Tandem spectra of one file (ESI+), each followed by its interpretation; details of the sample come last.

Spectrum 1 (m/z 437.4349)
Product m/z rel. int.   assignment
95.0852     0.394       C7H11+
97.1008     0.743       C7H13+
109.1009    1.000       C8H13+
111.1166    0.721       C8H15+
123.1167    0.719       C9H15+
125.1325    0.254       C9H17+
127.1119    0.125       C8H15O+
135.1171    0.076       C10H15+
137.1323    0.417       C10H17+
139.1483    0.080       C10H19+
149.1324    0.146       C11H17+
151.1479    0.561       C11H19+
165.1637    0.128       C12H21+
191.1791    0.177       C14H23+
ID: Ion formula C29H57O2+; adduct and structure open. It comes off at 2252 s.

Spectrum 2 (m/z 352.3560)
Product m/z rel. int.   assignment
95.0852     0.077       C7H11+
97.1009     0.068       C7H13+
109.1012    0.096       C8H13+
111.1170    0.048       C8H15+
123.1169    0.086       C9H15+
125.0958    0.041       C8H13O+
149.1321    0.062       C11H17+
167.1434    0.028       C11H19O+
169.1728    0.025
249.9081    0.022
324.3652    0.045
335.3308    0.036       C23H43O+
339.1204    0.025
352.3578    1.000       precursor
ID: Ion formula C23H46NO+; adduct and structure open. It comes off at 2098 s.

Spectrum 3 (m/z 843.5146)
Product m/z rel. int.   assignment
120.9657    0.094
176.9924    0.040       C3H7NaO5P+
184.0733    0.224       C9H12O4+•
195.0026    0.079       C3H9NaO6P+
339.2885    0.280       C21H39O3+
385.2729    0.183       C25H37O3+
407.2555    0.171
441.2380    0.041
459.2478    0.470       C21H41NaO7P+
487.2224    0.095
505.2321    1.000
843.5043    0.091       precursor
ID: Likely formula C46H77O10P ([M+Na]+, ion C46H77NaO10P+). Class: Glycerophospholipids. It comes off at 2410 s.

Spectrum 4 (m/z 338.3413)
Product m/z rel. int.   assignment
95.0852     0.081
97.1009     0.141       C7H13+
109.1010    0.076       C8H13+
111.1167    0.101       C8H15+
114.0912    0.092       C6H12NO+
121.1011    0.061       C9H13+
128.1070    0.081       C7H14NO+
135.1169    0.104       C10H15+
142.1226    0.066       C8H16NO+
149.1324    0.089       C11H17+
163.1481    0.066       C12H19+
303.3046    0.292       C22H39+
321.3150    0.326       C22H41O+
338.3416    1.000       precursor
ID: C22H43NO, seen as [M+H]+: FA 22:1 amide. Compound class: fatty acid amide. It comes off at 2307 s.

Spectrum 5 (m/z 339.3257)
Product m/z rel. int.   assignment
95.0852     1.000       C7H11+
97.1008     0.712       C7H13+
109.1009    0.677       C8H13+
111.0806    0.228       C7H11O+
111.1166    0.602       C8H15+
121.1009    0.719       C9H13+
123.1166    0.309       C9H15+
135.1168    0.584       C10H15+
137.1328    0.198       C10H17+
149.1324    0.500       C11H17+
163.1489    0.302       C12H19+
247.2419    0.183
265.2522    0.412       C18H33O+
322.3170    0.311
ID: Ion formula C22H43O2+; adduct and structure open. It comes off at 2473 s.

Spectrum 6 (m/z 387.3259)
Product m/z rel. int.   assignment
95.0851     1.000       C7H11+
97.1008     0.417       C7H13+
105.0696    0.463       C8H9+
109.1009    0.658       C8H13+
111.1166    0.213       C8H15+
121.0646    0.161       C8H9O+
123.1167    0.341       C9H15+
137.1323    0.151       C10H17+
151.1481    0.053       C11H19+
249.2580    0.041       C18H33+
267.2681    0.084       C18H35O+
387.3234    0.041       precursor
ID: Ion formula C26H43O2+; adduct and structure open. It comes off at 2560 s.
Candidates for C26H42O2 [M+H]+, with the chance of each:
2-phenylethenyl octadecanoate, CCCCCCCCCCCCCCCCCC(=O)OC=Cc1ccccc1: 0.30
1-Phenyl-1,3-eicosanedione, CCCCCCCCCCCCCCCCCC(=O)CC(=O)c1ccccc1: 0.13
(4-ethenylphenyl) octadecanoate, C=Cc1ccc(OC(=O)CCCCCCCCCCCCCCCCC)cc1: 0.07
not listed: 0.50

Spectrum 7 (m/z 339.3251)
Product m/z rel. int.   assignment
95.0851     1.000       C7H11+
97.1008     0.577       C7H13+
109.1009    0.786       C8H13+
111.1166    0.363       C8H15+
121.1008    0.095       C9H13+
123.1166    0.467       C9H15+
125.1323    0.091       C9H17+
135.1167    0.099       C10H15+
137.1323    0.251       C10H17+
149.1323    0.069       C11H17+
151.1479    0.094       C11H19+
247.2415    0.062
249.2574    0.138       C18H33+
267.2679    0.513       C18H35O+
ID: Likely formula C22H42O2 ([M+H]+, ion C22H43O2+). It comes off at 2372 s.

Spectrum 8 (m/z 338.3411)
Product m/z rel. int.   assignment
95.0852     0.059       C7H11+
97.1008     0.100       C7H13+
109.1009    0.066       C8H13+
111.1166    0.080       C8H15+
114.0910    0.051       C6H12NO+
121.1008    0.039       C9H13+
125.0958    0.040       C8H13O+
128.1069    0.050       C7H14NO+
135.1166    0.061       C10H15+
149.1324    0.053       C11H17+
163.1477    0.054       C12H19+
303.3043    0.147       C22H39+
321.3152    0.145       C22H41O+
338.3417    1.000       precursor
ID: [M+H]+ of C22H43NO. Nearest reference: FA 22:1 amide; the fit is partial. Compound class: fatty acid amide. It comes off at 2413 s.

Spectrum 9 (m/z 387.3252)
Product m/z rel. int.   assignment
173.0959    0.237       C12H13O+
201.1272    1.000       C14H17O+
219.1378    0.066       C14H19O2+
387.3250    0.945       precursor
ID: Tentative composition C26H43O2+. It comes off at 2385 s.

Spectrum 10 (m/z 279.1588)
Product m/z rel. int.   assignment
98.8730     0.074
110.8479    0.090
112.0286    0.070
149.0233    1.000       C8H5O3+
151.9056    0.077
191.1140    0.092
209.7581    0.074
269.1779    0.077
ID: Likely formula C16H22O4 ([M+H]+, ion C16H23O4+). Class: Benzene and substituted derivatives. It comes off at 2488 s.
Candidates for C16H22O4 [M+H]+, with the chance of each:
Octyl hydrogen phthalate, CCCCCCCCOC(=O)c1ccccc1C(=O)O: 0.23
Diisobutyl phthalate, CC(C)COC(=O)c1ccccc1C(=O)OCC(C)C: 0.07
Dibutyl phthalate, CCCCOC(=O)c1ccccc1C(=O)OCCCC: 0.06
not listed: 0.64

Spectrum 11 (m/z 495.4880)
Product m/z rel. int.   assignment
208.1694    0.064       C13H22NO+
210.1853    0.057       C13H24NO+
434.4713    0.054       C30H60N+
448.4507    0.052       C30H58NO+
477.4775    1.000       C31H61N2O+
478.4609    0.339       C31H60NO2+
495.4888    0.648       precursor
ID: Likely formula C31H62N2O2 ([M+H]+, ion C31H63N2O2+). It comes off at 2052 s.

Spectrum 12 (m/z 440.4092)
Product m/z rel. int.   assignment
283.2631    0.105       C18H35O2+
300.2894    0.140       C18H38NO2+
340.3207    0.584       C21H42NO2+
384.3471    0.029       C23H46NO3+
440.4096    1.000       precursor
ID: Likely formula C27H53NO3 ([M+H]+, ion C27H54NO3+). It comes off at 2536 s.
Candidates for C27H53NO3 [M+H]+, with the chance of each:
CCCCCCCCCCCCCCCC(=O)OCCN1C(C)(C)CC(O)CC1(C)C (in silico): 0.20
not listed: 0.80

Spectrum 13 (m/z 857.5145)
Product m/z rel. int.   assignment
283.0187    1.000       C6H13NaO9P+
575.5027    0.221
ID: Likely formula C43H79O13P ([M+Na]+, ion C43H79NaO13P+). Class: Glycerophospholipids. It comes off at 2467 s.

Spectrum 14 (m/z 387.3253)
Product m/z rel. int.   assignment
173.0960    0.227       C12H13O+
201.1273    1.000       C14H17O+
219.1380    0.066       C14H19O2+
331.1456    0.053
387.3253    0.839       precursor
ID: Tentative composition C26H43O2+. It comes off at 2304 s.

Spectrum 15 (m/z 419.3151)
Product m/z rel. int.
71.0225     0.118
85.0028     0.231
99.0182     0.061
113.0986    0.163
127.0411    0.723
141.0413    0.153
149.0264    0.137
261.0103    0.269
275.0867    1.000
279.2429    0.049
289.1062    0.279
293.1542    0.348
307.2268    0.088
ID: No confident match or formula. It comes off at 2265 s.

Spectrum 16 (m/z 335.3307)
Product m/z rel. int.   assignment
95.0851     0.107       C7H11+
97.0643     0.083       C6H9O+
97.1009     0.113       C7H13+
109.1011    0.223       C8H13+
111.1166    0.110       C8H15+
121.1010    0.104       C9H13+
123.1167    0.227       C9H15+
125.0962    0.096       C8H13O+
137.1326    0.094       C10H17+
149.1324    0.115       C11H17+
167.1434    0.171       C11H19O+
191.1797    0.126       C14H23+
317.3206    0.092       C23H41+
335.3311    1.000       precursor
ID: Ion formula C23H43O+; adduct and structure open. It comes off at 2120 s.

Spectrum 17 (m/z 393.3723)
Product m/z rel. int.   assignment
95.0852     0.449       C7H11+
97.1009     0.309       C7H13+
109.1010    0.541       C8H13+
111.1167    0.348       C8H15+
123.1168    0.593       C9H15+
137.1323    0.744       C10H17+
151.1480    0.352       C11H19+
165.1639    0.352       C12H21+
179.1790    0.259       C13H23+
183.1378    0.625       C11H19O2+
207.1744    0.213       C14H23O+
291.2689    0.191       C20H35O+
375.3617    0.670       C26H47O+
393.3727    1.000       precursor
ID: Tentative composition C26H49O2+. It comes off at 2614 s.

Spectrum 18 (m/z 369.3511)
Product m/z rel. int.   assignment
109.1009    0.060       C8H13+
135.1168    0.099       C10H15+
147.1167    0.130       C11H15+
149.1323    0.052       C11H17+
161.1324    0.130       C12H17+
175.1480    0.059       C13H19+
189.1638    0.048       C14H21+
215.1793    0.054       C16H23+
233.2262    0.045       C17H29+
243.2104    0.056       C18H27+
257.2261    0.044       C19H29+
259.2418    0.061       C19H31+
287.2729    0.048       C21H35+
369.3513    1.000       precursor
ID: Ion formula C27H45+; adduct and structure open. Class: Steroids and steroid derivatives. It comes off at 2040 s.

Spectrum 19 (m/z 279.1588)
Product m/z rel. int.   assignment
99.9821     0.058
102.9833    0.060
123.1152    0.069
137.9449    0.076
149.0232    1.000       C8H5O3+
156.0136    0.061
158.8997    0.067
195.0708    0.070
197.1002    0.065
266.9373    0.070
ID: Likely formula C16H22O4 ([M+H]+, ion C16H23O4+). Class: Benzene and substituted derivatives. It comes off at 2303 s.
Candidates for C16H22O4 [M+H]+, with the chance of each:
Dibutyl phthalate, CCCCOC(=O)c1ccccc1C(=O)OCCCC: 0.30
Diisobutyl phthalate, CC(C)COC(=O)c1ccccc1C(=O)OCC(C)C: 0.05
Octyl hydrogen phthalate, CCCCCCCCOC(=O)c1ccccc1C(=O)O: 0.05
not listed: 0.60

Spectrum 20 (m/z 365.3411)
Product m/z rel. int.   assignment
95.0851     0.363       C7H11+
109.1009    0.666       C8H13+
113.0595    1.000       C6H9O2+
123.0803    0.291       C8H11O+
123.1167    0.689       C9H15+
127.0753    0.276       C7H11O2+
137.0960    0.339       C9H13O+
137.1323    0.635       C10H17+
151.1481    0.545       C11H19+
155.1067    0.395       C9H15O2+
165.1637    0.247       C12H21+
179.1430    0.251       C12H19O+
347.3302    0.271       C24H43O+
365.3410    0.405       precursor
ID: Ion formula C24H45O2+; adduct and structure open. It comes off at 2147 s.

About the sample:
Organism or sample type: Homo sapiens
MS platform: LTQ Orbitrap Velos
Method: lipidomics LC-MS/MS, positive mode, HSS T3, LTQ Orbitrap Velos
Material: primary lung fibroblasts
Time: 48 h
Treatment: icMERS-CoV infection
Title: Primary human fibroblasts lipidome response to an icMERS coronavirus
